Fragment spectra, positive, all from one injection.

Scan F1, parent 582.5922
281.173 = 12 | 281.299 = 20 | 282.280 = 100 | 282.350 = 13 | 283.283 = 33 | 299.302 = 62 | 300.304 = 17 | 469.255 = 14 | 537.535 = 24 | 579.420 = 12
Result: Ion formula C36H76N3O2+; adduct and structure open. Another ion of the same compound would help confirm this. Eluted at 10.6 min.
Peak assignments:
- 537.535 = C34H69N2O2+ (loss of C2H7N)
- 299.302 = C18H39N2O+
- 282.280 = C18H36NO+

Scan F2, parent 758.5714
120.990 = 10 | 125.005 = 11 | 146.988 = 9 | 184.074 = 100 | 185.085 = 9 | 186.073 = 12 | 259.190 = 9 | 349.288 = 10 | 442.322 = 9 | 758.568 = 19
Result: phosphatidylcholine; PC 34:2; C42H80NO8P; [M+H]+. Only the total of carbons and double bonds is known. Eluted at 9.3 min.
Peak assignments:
- 758.568 = C42H81NO8P+ precursor
- 259.190 = C14H27O4+

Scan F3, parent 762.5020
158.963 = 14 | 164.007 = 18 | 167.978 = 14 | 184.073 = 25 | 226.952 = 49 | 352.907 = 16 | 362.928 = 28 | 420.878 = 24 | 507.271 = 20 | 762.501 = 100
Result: Precursor ion composition C43H73NO8P+; no structure assigned. Eluted at 13.2 min.
Peak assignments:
- 762.501 = C43H73NO8P+ precursor
- 184.073 = C5H15NO4P+

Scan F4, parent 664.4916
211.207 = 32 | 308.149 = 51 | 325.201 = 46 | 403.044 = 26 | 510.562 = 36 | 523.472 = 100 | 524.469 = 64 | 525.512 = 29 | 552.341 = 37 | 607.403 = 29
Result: Level 3: PE 30:0 | C35H70NO8P | [M+H]+. Eluted at 10.3 min.
Peak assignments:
- 523.472 = C33H63O4+ (loss of C2H8NO4P)
- 325.201 = C18H29O5+
- 308.149 = C16H22NO5+

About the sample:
Species: Pseudomonas aeruginosa
Instrument: maXis
Preparation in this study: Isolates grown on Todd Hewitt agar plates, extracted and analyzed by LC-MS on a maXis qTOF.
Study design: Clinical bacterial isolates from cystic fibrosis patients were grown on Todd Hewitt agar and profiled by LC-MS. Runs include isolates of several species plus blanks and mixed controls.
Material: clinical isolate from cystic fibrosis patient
Medium: Todd Hewitt agar
Project: CF Strains Todd Hewitt Agar
Repository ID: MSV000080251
